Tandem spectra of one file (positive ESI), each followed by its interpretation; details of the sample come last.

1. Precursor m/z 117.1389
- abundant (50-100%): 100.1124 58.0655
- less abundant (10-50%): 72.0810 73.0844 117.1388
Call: C6H17N2+; most likely C6H16N2 as [M+H]+. No structure assigned. Likely class: Organonitrogen compounds. Confidence 0.98. Elutes at 487 s. CE 30.
Fragment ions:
  58.0655 = C3H8N+
  72.0810 = C4H10N+
  100.1124 = C6H14N+
  117.1388 = C6H17N2+ (precursor)

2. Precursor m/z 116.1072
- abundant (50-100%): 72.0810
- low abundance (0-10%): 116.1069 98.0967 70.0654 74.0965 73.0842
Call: Composition C6H14NO+; not identified further. Confidence 1.00. Elutes at 489 s. CE 30.
Fragment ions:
  72.0810 = C4H10N+
  98.0967 = C6H12N+
  116.1069 = C6H14NO+ (precursor)

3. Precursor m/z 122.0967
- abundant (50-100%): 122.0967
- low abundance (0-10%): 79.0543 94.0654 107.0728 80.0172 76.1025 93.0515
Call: C8H12N+; most likely C8H11N as [M+H]+. No structure assigned. Confidence 0.92. Elutes at 487 s. CE 30.
Fragment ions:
  79.0543 = C6H7+
  94.0654 = C6H8N+
  107.0728 = C7H9N+•
  122.0967 = C8H12N+ (precursor)

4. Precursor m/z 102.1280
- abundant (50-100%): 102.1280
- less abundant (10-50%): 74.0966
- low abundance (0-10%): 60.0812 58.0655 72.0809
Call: Composition C6H16N+; not identified further. Likely class: Organonitrogen compounds. Confidence 1.00. Elutes at 489 s. CE 30.
Fragment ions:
  58.0655 = C3H8N+
  60.0812 = C3H10N+
  72.0809 = C4H10N+
  74.0966 = C4H12N+
  102.1280 = C6H16N+ (precursor)

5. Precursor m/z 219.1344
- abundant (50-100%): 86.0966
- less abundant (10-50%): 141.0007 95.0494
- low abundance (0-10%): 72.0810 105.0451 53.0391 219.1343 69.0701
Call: Composition C9H19N2O4+; not identified further. Likely class: Carboxylic acids and derivatives. Confidence 1.00. Elutes at 488 s. CE 30.
Fragment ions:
  53.0391 = C4H5+
  72.0810 = C4H10N+
  86.0966 = C5H12N+
  95.0494 = C6H7O+
  105.0451 = C6H5N2+
  219.1343 = C9H19N2O4+ (precursor)

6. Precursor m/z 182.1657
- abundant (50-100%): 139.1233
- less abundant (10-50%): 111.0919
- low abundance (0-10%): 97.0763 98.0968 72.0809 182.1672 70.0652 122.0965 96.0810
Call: C10H20N3+; most likely C10H19N3 as [M+H]+. No structure assigned. Confidence 0.82. Elutes at 489 s. CE 30.
Fragment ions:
  72.0809 = C4H10N+
  97.0763 = C5H9N2+
  98.0968 = C6H12N+
  111.0919 = C6H11N2+
  139.1233 = C8H15N2+
  182.1672 = C10H20N3+ (precursor)

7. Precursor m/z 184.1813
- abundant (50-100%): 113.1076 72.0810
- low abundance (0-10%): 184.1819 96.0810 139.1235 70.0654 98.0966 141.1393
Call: Composition C10H22N3+; not identified further. Confidence 1.00. Elutes at 489 s. CE 30.
Fragment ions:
  70.0654 = C4H8N+
  72.0810 = C4H10N+
  96.0810 = C6H10N+
  113.1076 = C6H13N2+
  139.1235 = C8H15N2+
  184.1819 = C10H22N3+ (precursor)

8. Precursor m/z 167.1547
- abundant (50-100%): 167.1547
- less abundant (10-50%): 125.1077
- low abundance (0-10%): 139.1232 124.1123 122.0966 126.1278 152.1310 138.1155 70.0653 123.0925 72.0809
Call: Composition C10H19N2+; not identified further. Confidence 1.00. Elutes at 487 s. CE 30.
Fragment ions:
  70.0653 = C4H8N+
  122.0966 = C8H12N+
  124.1123 = C8H14N+
  125.1077 = C7H13N2+
  126.1278 = C8H16N+
  139.1232 = C8H15N2+
  167.1547 = C10H19N2+ (precursor)

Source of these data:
Species: Homo sapiens
Acquired on: Thermo Q Exactive Plus Orbitrap
Study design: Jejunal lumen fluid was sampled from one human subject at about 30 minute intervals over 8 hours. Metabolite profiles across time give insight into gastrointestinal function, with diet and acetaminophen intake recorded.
Sample: material: jejunum lumen supernatant; method: HILIC, positive mode; time: time point 7; factor: Time point 7
Study: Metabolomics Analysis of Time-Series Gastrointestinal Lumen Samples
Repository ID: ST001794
